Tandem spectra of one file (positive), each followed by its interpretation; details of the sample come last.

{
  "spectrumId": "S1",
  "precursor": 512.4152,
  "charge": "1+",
  "data": [[57.0707,0.049,"C4H9+"],[59.0499,0.029],[71.0862,0.050,"C5H11+"],[85.1018,0.043,"C6H13+"],[87.0446,0.028],[89.0602,1.000,"C4H9O2+"],[95.0861,0.021],[100.1124,0.049],[107.0708,0.023],[130.0863,0.086],[133.0860,0.741,"C6H13O3+"],[177.1122,0.209,"C8H17O4+"],[215.2704,0.043],[221.1386,0.039],[256.2638,0.036],[283.1752,0.043,"C12H27O7+"],[283.2631,0.024],[327.2012,0.645,"C14H31O8+"],[495.3894,0.069,"C26H55O8+ (NH3 lost)"],[512.4163,0.043,"precursor"]]
}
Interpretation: Composition C26H58NO8+; not identified further. Likely class: Organooxygen compounds. (p = 0.99). RT = 642 s

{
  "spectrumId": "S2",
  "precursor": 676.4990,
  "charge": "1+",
  "data": [[60.0451,0.079,"C2H6NO+"],[67.0550,0.033],[69.0705,0.025],[81.0705,0.047,"C6H9+"],[83.0861,0.038],[95.0860,0.057,"C7H11+"],[97.1016,0.029],[109.1014,0.032],[216.1958,0.114,"C12H26NO2+"],[254.2841,0.038],[266.2842,0.217,"C18H36N+"],[284.2946,0.245,"C18H38NO+"],[464.4462,0.094,"C30H58NO2+"],[482.4566,1.000,"C30H60NO3+"],[500.4674,0.417,"C30H62NO4+"],[658.4881,0.031]]
}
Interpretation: C36H70NO10+; most likely C36H69NO10 as [M+H]+. No structure assigned. (p = 0.96). RT = 636 s.
Chance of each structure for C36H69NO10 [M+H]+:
  CCCCCCCCCCCCCCCC(O)C(COC1OC(C(=O)O)C(O)C(O)C1O)NC(=O)C(O)CCCCCCCCCC (in silico) 0.19
  other 0.81

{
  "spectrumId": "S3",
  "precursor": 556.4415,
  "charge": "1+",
  "data": [[57.0707,0.055,"C4H9+"],[71.0862,0.051,"C5H11+"],[73.0654,0.025],[74.0971,0.021],[83.0862,0.026],[85.1018,0.035],[87.0446,0.042,"C4H7O2+"],[89.0602,1.000,"C4H9O2+"],[100.1126,0.040],[107.0711,0.022],[109.1017,0.023],[130.0863,0.090],[131.0704,0.022],[133.0860,0.693,"C6H13O3+"],[177.1122,0.230,"C8H17O4+"],[220.9857,0.024],[221.0016,0.057],[221.0144,0.026],[221.0241,0.024],[221.0339,0.026],[221.1385,0.030],[239.1490,0.020],[283.1750,0.050,"C12H27O7+"],[327.2018,0.032],[371.2274,0.599,"C16H35O9+"],[539.4136,0.038],[556.4395,0.062,"precursor"]]
}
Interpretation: Composition C28H62NO9+; not identified further. Likely class: Organooxygen compounds. (p = 1.00). RT = 641 s

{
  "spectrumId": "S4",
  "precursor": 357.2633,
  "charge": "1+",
  "data": [[67.0549,0.047,"C5H7+"],[69.0706,0.049,"C5H9+"],[81.0705,0.118,"C6H9+"],[83.0497,0.040],[83.0861,0.041,"C6H11+"],[93.0704,0.056,"C7H9+"],[95.0860,0.150,"C7H11+"],[107.0859,0.055,"C8H11+"],[109.1015,0.096,"C8H13+"],[111.0444,0.218,"C6H7O2+"],[119.0858,0.034],[121.1014,0.109,"C9H13+"],[123.1170,0.048,"C9H15+"],[133.1012,0.046,"C10H13+"],[135.1169,0.086,"C10H15+"],[147.1169,0.046,"C11H15+"],[149.1326,0.037],[167.1066,0.038],[219.2107,0.052,"C16H27+"],[229.1949,0.038],[237.2212,0.258,"C16H29O+"],[247.2054,0.070,"C17H27O+"],[257.1897,0.041,"C18H25O+"],[265.2160,0.238,"C17H29O2+ (C3H8O3 lost)"],[275.2005,0.175,"C18H27O2+ (C2H10O3 lost)"],[293.2108,0.570,"C18H29O3+ (C2H8O2 lost)"],[311.2214,1.000,"C18H31O4+ (C2H6O lost)"],[325.2371,0.045,"C19H33O4+ (CH4O lost)"]]
}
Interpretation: C20H37O5+; most likely C20H36O5 as [M+H]+. No structure assigned. (p = 0.93). RT = 645 s

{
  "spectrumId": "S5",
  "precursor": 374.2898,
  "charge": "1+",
  "data": [[69.0705,0.024],[81.0705,0.036],[93.0704,0.028],[95.0860,0.062,"C7H11+"],[107.0858,0.025],[109.1016,0.034],[111.0444,0.106,"C6H7O2+"],[121.1013,0.048,"C9H13+"],[133.1012,0.021],[135.1169,0.039],[219.2106,0.025],[229.1951,0.024],[237.2212,0.160,"C16H29O+"],[247.2056,0.042,"C17H27O+"],[265.2161,0.145,"C17H29O2+"],[275.2005,0.101,"C18H27O2+ (C2H13NO3 lost)"],[293.2108,0.404,"C18H29O3+ (C2H11NO2 lost)"],[311.2214,1.000,"C18H31O4+ (C2H9NO lost)"],[325.2371,0.225,"C19H33O4+ (CH7NO lost)"]]
}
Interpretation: C20H40NO5+; most likely C20H36O5 as [M+NH4]+. No structure assigned. (p = 0.99). RT = 645 s

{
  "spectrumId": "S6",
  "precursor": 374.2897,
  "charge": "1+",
  "data": [[67.0549,0.117,"C5H7+"],[81.0704,0.260,"C6H9+"],[83.0860,0.093,"C6H11+"],[95.0860,0.353,"C7H11+"],[97.1016,0.113,"C7H13+"],[109.1015,0.219,"C8H13+"],[111.0808,0.082,"C7H11O+"],[121.1013,0.116,"C9H13+"],[123.1170,0.151,"C9H15+"],[133.1013,0.099,"C10H13+"],[135.1168,0.140,"C10H15+"],[147.1167,0.105,"C11H15+"],[149.1324,0.097,"C11H17+"],[163.1477,0.094,"C12H19+"],[165.1273,0.125,"C11H17O+"],[229.1950,0.280,"C17H25+"],[237.1850,0.083],[247.2055,0.313,"C17H27O+"],[249.2213,0.158,"C17H29O+"],[257.1901,0.106,"C18H25O+"],[265.2162,0.226,"C17H29O2+"],[275.2004,0.450,"C18H27O2+ (C2H13NO3 lost)"],[279.2317,1.000,"C18H31O2+ (C2H9NO3 lost)"],[281.2475,0.079,"C18H33O2+ (C2H7NO3 lost)"],[293.2109,0.465,"C18H29O3+ (C2H11NO2 lost)"],[311.2213,0.573],[325.2372,0.536,"C19H33O4+ (CH7NO lost)"],[357.2632,0.095]]
}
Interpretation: C20H40NO5+; most likely C20H36O5 as [M+NH4]+. No structure assigned. (p = 0.99). RT = 632 s

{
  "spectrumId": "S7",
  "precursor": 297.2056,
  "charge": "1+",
  "data": [[67.0549,0.121,"C5H7+"],[69.0706,0.134,"C5H9+"],[81.0705,0.204,"C6H9+"],[83.0497,0.168,"C5H7O+"],[83.0862,0.104,"C6H11+"],[93.0704,0.132,"C7H9+"],[95.0860,0.338,"C7H11+"],[97.1017,0.091,"C7H13+"],[107.0859,0.137,"C8H11+"],[109.1015,0.203,"C8H13+"],[111.0444,0.556,"C6H7O2+"],[121.1015,0.266,"C9H13+"],[123.1170,0.149,"C9H15+"],[133.1013,0.084,"C10H13+"],[135.1168,0.130,"C10H15+"],[139.0755,0.091,"C8H11O2+"],[149.1325,0.084,"C11H17+"],[153.0909,0.074,"C9H13O2+"],[191.1794,0.075,"C14H23+"],[205.1951,0.146,"C15H25+ (C2H4O4 lost)"],[215.7716,0.160],[215.7849,0.125],[223.2056,0.614,"C15H27O+ (C2H2O3 lost)"],[233.1899,0.112,"C16H25O+ (CH2O2 + H2O lost)"],[251.2006,0.371,"C16H27O2+ (CH2O2 lost)"],[261.1849,0.129,"C17H25O2+ (2 H2O lost)"],[279.1953,0.821,"C17H27O3+ (H2O lost)"],[297.2050,1.000,"precursor"]]
}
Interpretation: Composition C17H29O4+; not identified further. (p = 0.94). RT = 630 s

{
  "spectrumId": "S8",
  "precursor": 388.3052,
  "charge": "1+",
  "data": [[67.0549,0.037],[81.0704,0.089,"C6H9+"],[83.0861,0.038],[93.0703,0.036],[95.0860,0.103,"C7H11+"],[107.0859,0.038],[109.1015,0.079,"C8H13+"],[111.0442,0.063,"C6H7O2+"],[113.0599,0.038],[121.1013,0.059,"C9H13+"],[123.1170,0.043,"C9H15+"],[125.0598,0.037],[135.1170,0.056,"C10H15+"],[147.1171,0.042,"C11H15+"],[149.1327,0.039],[167.1067,0.032],[237.2209,0.108,"C16H29O+"],[243.2108,0.047,"C18H27+"],[261.2214,0.062,"C18H29O+"],[271.2055,0.078,"C19H27O+"],[279.2314,0.141],[289.2159,0.316,"C19H29O2+ (C2H13NO3 lost)"],[303.2322,0.031],[307.2265,1.000,"C19H31O3+ (C2H11NO2 lost)"],[311.2585,0.052,"C19H35O3+ (C2H7NO2 lost)"],[325.2370,1.000,"C19H33O4+ (C2H9NO lost)"],[339.2529,0.341,"C20H35O4+ (CH7NO lost)"],[388.3009,0.066]]
}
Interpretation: C21H42NO5+; most likely C21H38O5 as [M+NH4]+. No structure assigned. (p = 0.98). RT = 653 s

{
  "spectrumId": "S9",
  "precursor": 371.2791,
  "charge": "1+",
  "data": [[67.0549,0.181,"C5H7+"],[69.0706,0.115,"C5H9+"],[81.0705,0.392,"C6H9+"],[83.0861,0.119,"C6H11+"],[93.0704,0.113,"C7H9+"],[95.0860,0.626,"C7H11+"],[97.1017,0.089,"C7H13+"],[107.0859,0.129,"C8H11+"],[109.1015,0.322,"C8H13+"],[121.1013,0.186,"C9H13+"],[123.1170,0.218,"C9H15+"],[133.1013,0.124,"C10H13+"],[135.1169,0.176,"C10H15+"],[137.1326,0.090,"C10H17+"],[147.1169,0.112,"C11H15+"],[149.1325,0.104,"C11H17+"],[161.1324,0.101,"C12H17+"],[215.2216,0.289],[243.2107,0.127,"C18H27+"],[261.2214,0.214,"C18H29O+"],[271.2055,0.112,"C19H27O+"],[279.2318,0.158,"C18H31O2+ (C3H8O3 lost)"],[289.2160,0.621,"C19H29O2+ (C2H10O3 lost)"],[293.2473,0.333,"C19H33O2+ (C2H6O3 lost)"],[307.2265,1.000,"C19H31O3+ (C2H8O2 lost)"],[339.2529,0.270,"C20H35O4+ (CH4O lost)"],[357.2631,0.092],[371.2789,0.087,"precursor"]]
}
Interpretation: C21H39O5+; most likely C21H38O5 as [M+H]+. No structure assigned. Likely class: Fatty Acyls. (p = 0.96). RT = 640 s

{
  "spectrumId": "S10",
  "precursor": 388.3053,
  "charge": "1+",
  "data": [[67.0549,0.121,"C5H7+"],[81.0705,0.322,"C6H9+"],[83.0861,0.118,"C6H11+"],[95.0860,0.385,"C7H11+"],[97.1017,0.101,"C7H13+"],[109.1016,0.309,"C8H13+"],[121.1015,0.125,"C9H13+"],[123.1170,0.145,"C9H15+"],[135.1169,0.098,"C10H15+"],[137.1325,0.102,"C10H17+"],[147.1168,0.110,"C11H15+"],[149.1325,0.131,"C11H17+"],[161.1326,0.109,"C12H17+"],[165.1276,0.113,"C11H17O+"],[179.1432,0.109,"C12H19O+"],[243.2108,0.239,"C18H27+"],[261.2213,0.340,"C18H29O+"],[263.2371,0.145,"C18H31O+"],[279.2321,0.182,"C18H31O2+"],[289.2161,0.608,"C19H29O2+ (C2H13NO3 lost)"],[293.2473,1.000,"C19H33O2+ (C2H9NO3 lost)"],[295.2631,0.110,"C19H35O2+ (C2H7NO3 lost)"],[307.2266,0.744,"C19H31O3+ (C2H11NO2 lost)"],[321.2428,0.106,"C20H33O3+ (CH9NO2 lost)"],[325.2368,0.117],[339.2529,0.562,"C20H35O4+ (CH7NO lost)"],[357.2629,0.138],[371.2787,0.130]]
}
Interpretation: Composition C21H42NO5+; not identified further. (p = 1.00). RT = 640 s

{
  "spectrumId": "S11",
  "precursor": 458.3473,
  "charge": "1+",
  "data": [[57.0706,0.149,"C4H9+"],[71.0862,0.341,"C5H11+"],[81.0704,0.056,"C6H9+"],[85.1018,0.217,"C6H13+"],[89.0602,0.623],[93.0703,0.064,"C7H9+"],[95.0860,0.065,"C7H11+"],[100.1125,0.059],[121.0650,0.522,"C8H9O+"],[121.1013,0.064,"C9H13+"],[123.1170,0.043,"C9H15+"],[130.0864,0.057],[133.0860,0.487],[147.0803,0.064,"C10H11O+"],[165.0910,0.391,"C10H13O2+"],[177.1121,0.105],[209.1173,0.148,"C12H17O3+"],[221.0003,0.100],[227.1275,0.057,"C12H19O4+"],[247.2056,0.175,"C17H27O+"],[291.2314,0.201],[315.1801,1.000,"C16H27O6+"],[331.2630,0.051,"C22H35O2+"],[335.2577,0.045],[359.2579,0.046,"C23H35O3+ (C2H13NO3 lost)"],[377.2680,0.058],[409.2943,0.074],[441.3212,0.453,"C25H45O6+ (NH3 lost)"]]
}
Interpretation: Composition C25H48NO6+; not identified further. Likely class: Benzene and substituted derivatives. (p = 1.00). RT = 632 s

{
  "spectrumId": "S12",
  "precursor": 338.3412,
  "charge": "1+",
  "data": [[57.0707,0.154,"C4H9+"],[67.0548,0.058,"C5H7+"],[69.0706,0.200,"C5H9+"],[71.0861,0.125,"C5H11+"],[81.0705,0.129,"C6H9+"],[83.0861,0.237,"C6H11+"],[85.1016,0.072,"C6H13+"],[93.0704,0.064,"C7H9+"],[95.0860,0.183,"C7H11+"],[97.0652,0.060,"C6H9O+"],[97.1016,0.248,"C7H13+"],[100.0761,0.057,"C5H10NO+"],[109.1015,0.128,"C8H13+"],[111.0807,0.063,"C7H11O+"],[111.1171,0.111,"C8H15+"],[114.0916,0.082,"C6H12NO+"],[121.1013,0.098,"C9H13+"],[123.1169,0.070,"C9H15+"],[125.1325,0.060,"C9H17+"],[128.1073,0.088,"C7H14NO+"],[135.1169,0.110,"C10H15+"],[149.1327,0.103,"C11H17+"],[220.9837,0.079],[256.2633,0.081],[303.3044,0.165,"C22H39+ (H2O + NH3 lost)"],[306.2139,0.064],[321.3150,0.249,"C22H41O+ (NH3 lost)"],[338.3416,1.000,"precursor"]]
}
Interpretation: [M+H]+ of FA 22:1 amide, C22H43NO; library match, given at the level the spectrum supports. Class: fatty acid amide. RT = 642 s

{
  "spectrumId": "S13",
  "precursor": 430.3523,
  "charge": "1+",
  "data": [[67.0550,0.076,"C5H7+"],[69.0706,0.158,"C5H9+"],[71.0862,0.074,"C5H11+"],[81.0705,0.139,"C6H9+"],[83.0862,0.127,"C6H11+"],[95.0860,0.238,"C7H11+"],[97.1017,0.104,"C7H13+"],[107.0860,0.126,"C8H11+"],[109.1015,0.272,"C8H13+"],[119.0858,0.103,"C9H11+"],[121.1013,0.121,"C9H13+"],[123.1172,0.170,"C9H15+"],[137.0961,0.083,"C9H13O+"],[147.1168,0.096,"C11H15+"],[149.1326,0.100,"C11H17+"],[153.0910,0.076,"C9H13O2+"],[161.1324,0.078,"C12H17+"],[216.2207,0.139],[216.2329,1.000,"C13H30NO+"],[303.2320,0.086],[331.2268,0.077],[335.2945,0.198,"C22H39O2+ (C2H9NO3 lost)"],[345.2790,0.088,"C23H37O2+ (CH11NO3 lost)"],[349.2739,0.078,"C22H37O3+ (C2H11NO2 lost)"],[353.2696,0.106,"C21H37O4+ (C3H11NO lost)"],[363.2889,0.158],[381.2989,0.097],[389.2656,0.083]]
}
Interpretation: Composition C24H48NO5+; not identified further. (p = 0.93). RT = 657 s

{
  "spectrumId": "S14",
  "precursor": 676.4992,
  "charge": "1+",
  "data": [[60.0451,0.074,"C2H6NO+"],[67.0549,0.021],[81.0704,0.038],[83.0861,0.030],[95.0860,0.054,"C7H11+"],[97.1016,0.033],[109.1015,0.030],[215.1124,0.083],[216.1957,0.119,"C12H26NO2+"],[254.2843,0.024],[266.2841,0.214,"C18H36N+"],[284.2946,0.241,"C18H38NO+"],[464.4465,0.082,"C30H58NO2+"],[482.4565,1.000,"C30H60NO3+"],[500.4672,0.391,"C30H62NO4+"],[658.4883,0.038]]
}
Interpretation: C36H70NO10+; most likely C36H69NO10 as [M+H]+. No structure assigned. (p = 0.96). RT = 642 s.
Chance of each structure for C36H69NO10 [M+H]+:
  CCCCCCCCCCCCCCCC(O)C(COC1OC(C(=O)O)C(O)C(O)C1O)NC(=O)C(O)CCCCCCCCCC (in silico) 0.19
  other 0.81

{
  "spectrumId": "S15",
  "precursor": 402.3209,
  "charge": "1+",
  "data": [[67.0549,0.127,"C5H7+"],[81.0705,0.323,"C6H9+"],[83.0861,0.131,"C6H11+"],[95.0860,0.425,"C7H11+"],[97.1015,0.085,"C7H13+"],[107.0858,0.078,"C8H11+"],[109.1015,0.286,"C8H13+"],[121.1014,0.146,"C9H13+"],[123.1170,0.157,"C9H15+"],[133.1011,0.078,"C10H13+"],[135.1169,0.132,"C10H15+"],[137.1325,0.089,"C10H17+"],[149.1326,0.090,"C11H17+"],[175.1486,0.074,"C13H19+"],[257.2263,0.154,"C19H29+"],[275.2370,0.286,"C19H31O+"],[277.2524,0.129,"C19H33O+"],[285.2215,0.089,"C20H29O+"],[293.2476,0.187,"C19H33O2+"],[303.2317,0.567,"C20H31O2+ (C2H13NO3 lost)"],[307.2630,0.726,"C20H35O2+ (C2H9NO3 lost)"],[321.2424,1.000,"C20H33O3+ (C2H11NO2 lost)"],[325.2744,0.097,"C20H37O3+ (C2H7NO2 lost)"],[335.2583,0.114,"C21H35O3+ (CH9NO2 lost)"],[339.2534,0.077,"C20H35O4+ (C2H9NO lost)"],[353.2686,0.677,"C21H37O4+ (CH7NO lost)"],[371.2790,0.107,"C21H39O5+ (CH5N lost)"],[385.2939,0.106]]
}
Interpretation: Composition C22H44NO5+; not identified further. (p = 1.00). RT = 654 s

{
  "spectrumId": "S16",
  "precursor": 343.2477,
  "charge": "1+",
  "data": [[67.0549,0.037],[69.0705,0.037],[81.0705,0.070,"C6H9+"],[83.0497,0.029],[83.0861,0.028],[85.0289,0.036],[93.0704,0.040],[95.0860,0.115,"C7H11+"],[97.1016,0.033],[107.0859,0.046,"C8H11+"],[109.1015,0.066,"C8H13+"],[111.0443,0.207,"C6H7O2+"],[121.1013,0.092,"C9H13+"],[123.1170,0.039],[133.1012,0.038],[135.1168,0.050,"C10H15+"],[153.0910,0.029],[205.1952,0.045,"C15H25+"],[215.1794,0.045,"C16H23+"],[223.2055,0.281,"C15H27O+"],[225.1637,0.032],[233.1899,0.050,"C16H25O+"],[243.1741,0.034],[251.2004,0.197,"C16H27O2+ (C3H8O3 lost)"],[261.1848,0.109,"C17H25O2+ (C2H10O3 lost)"],[279.1953,0.428,"C17H27O3+ (C2H8O2 lost)"],[297.2057,1.000,"C17H29O4+ (C2H6O lost)"],[311.2213,0.052]]
}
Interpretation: C19H35O5+; most likely C19H34O5 as [M+H]+. No structure assigned. Likely class: Fatty Acyls. (p = 0.96). RT = 629 s

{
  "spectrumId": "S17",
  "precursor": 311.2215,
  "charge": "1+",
  "data": [[57.0707,0.167,"C4H9+"],[67.0549,0.185,"C5H7+"],[69.0706,0.190,"C5H9+"],[81.0705,0.425,"C6H9+"],[83.0861,0.204,"C6H11+"],[93.0705,0.215,"C7H9+"],[95.0860,0.503,"C7H11+"],[97.1017,0.142,"C7H13+"],[107.0858,0.259,"C8H11+"],[109.1014,0.414,"C8H13+"],[111.0443,0.458,"C6H7O2+"],[111.0807,0.144,"C7H11O+"],[121.1014,0.314,"C9H13+"],[123.1171,0.150,"C9H15+"],[133.1013,0.161,"C10H13+"],[135.1166,0.217,"C10H15+"],[153.0911,0.131,"C9H13O2+"],[205.1953,0.153,"C15H25+"],[223.2057,0.539,"C15H27O+ (C3H4O3 lost)"],[233.1900,0.140,"C16H25O+ (C2H6O3 lost)"],[251.2003,0.473,"C16H27O2+ (C2H4O2 lost)"],[261.1852,0.136,"C17H25O2+ (CH6O2 lost)"],[275.2003,0.191,"C18H27O2+ (2 H2O lost)"],[279.1951,0.861,"C17H27O3+ (CH4O lost)"],[279.2323,0.165],[293.2108,0.386,"C18H29O3+ (H2O lost)"],[297.2058,1.000,"C17H29O4+ (CH2 lost)"],[311.2214,0.319,"precursor"]]
}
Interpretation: Composition C18H31O4+; not identified further. (p = 1.00). RT = 631 s

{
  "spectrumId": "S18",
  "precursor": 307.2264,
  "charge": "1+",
  "data": [[67.0549,0.036,"C5H7+"],[69.0705,0.047,"C5H9+"],[71.0862,0.062],[81.0705,0.092,"C6H9+"],[83.0860,0.057,"C6H11+"],[93.0703,0.044,"C7H9+"],[95.0860,0.117,"C7H11+"],[97.1016,0.029,"C7H13+"],[107.0857,0.060,"C8H11+"],[109.1015,0.070,"C8H13+"],[119.0857,0.040,"C9H11+"],[121.1015,0.064,"C9H13+"],[123.1169,0.222,"C9H15+"],[133.1013,0.045,"C10H13+"],[135.1168,0.049,"C10H15+"],[147.1170,0.034,"C11H15+"],[149.0232,0.077],[149.0960,0.038,"C10H13O+"],[149.1325,0.060,"C11H17+"],[175.1483,0.034,"C13H19+"],[177.1271,0.047,"C12H17O+"],[201.1639,0.030],[229.1946,0.053],[247.2056,0.236,"C17H27O+ (C2H4O2 lost)"],[257.1899,0.069,"C18H25O+ (CH6O2 lost)"],[275.2004,1.000,"C18H27O2+ (CH4O lost)"],[289.2153,0.084],[307.2261,0.397,"precursor"]]
}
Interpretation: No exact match. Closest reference: FA 18:2;O3 ([M+H-2H2O]+ 293.2111), shifted by +14.0157 (+CH2). That gives C19H31O3+. Treat the relationship as a lead only. RT = 636 s

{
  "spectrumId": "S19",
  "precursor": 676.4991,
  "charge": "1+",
  "data": [[60.0451,0.080,"C2H6NO+"],[67.0549,0.030],[69.0706,0.029],[81.0705,0.045,"C6H9+"],[83.0861,0.036],[95.0860,0.047,"C7H11+"],[97.1016,0.035],[109.1015,0.028],[216.1958,0.128,"C12H26NO2+"],[216.8004,0.035],[254.2839,0.033],[266.2841,0.218,"C18H36N+"],[284.2946,0.238,"C18H38NO+"],[464.4466,0.086,"C30H58NO2+"],[482.4566,1.000,"C30H60NO3+"],[500.4673,0.356,"C30H62NO4+"],[658.4894,0.033]]
}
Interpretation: C36H70NO10+; most likely C36H69NO10 as [M+H]+. No structure assigned. (p = 0.96). RT = 630 s.
Chance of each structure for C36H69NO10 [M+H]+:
  CCCCCCCCCCCCCCCC(O)C(COC1OC(C(=O)O)C(O)C(O)C1O)NC(=O)C(O)CCCCCCCCCC (in silico) 0.19
  other 0.81

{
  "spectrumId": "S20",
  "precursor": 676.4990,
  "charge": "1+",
  "data": [[60.0452,0.089,"C2H6NO+"],[67.0550,0.025],[69.0706,0.024],[81.0705,0.043,"C6H9+"],[83.0861,0.031],[95.0860,0.053,"C7H11+"],[97.1017,0.034],[109.1015,0.027],[216.1957,0.107,"C12H26NO2+"],[254.2844,0.034],[266.2842,0.210,"C18H36N+"],[284.2946,0.239,"C18H38NO+"],[464.4466,0.081,"C30H58NO2+"],[482.4568,1.000,"C30H60NO3+"],[500.4673,0.354,"C30H62NO4+"],[658.4888,0.033]]
}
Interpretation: C36H70NO10+; most likely C36H69NO10 as [M+H]+. No structure assigned. (p = 0.96). RT = 655 s.
Chance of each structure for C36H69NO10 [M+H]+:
  CCCCCCCCCCCCCCCC(O)C(COC1OC(C(=O)O)C(O)C(O)C1O)NC(=O)C(O)CCCCCCCCCC (in silico) 0.19
  other 0.81

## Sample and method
Source given for the study: environmental samples
Study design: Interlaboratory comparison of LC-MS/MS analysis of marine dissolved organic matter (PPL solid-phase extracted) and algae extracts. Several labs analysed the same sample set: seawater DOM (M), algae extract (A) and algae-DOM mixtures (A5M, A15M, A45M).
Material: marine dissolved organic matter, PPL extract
Method: laboratory 8
Extract: PPL solid-phase extraction
Data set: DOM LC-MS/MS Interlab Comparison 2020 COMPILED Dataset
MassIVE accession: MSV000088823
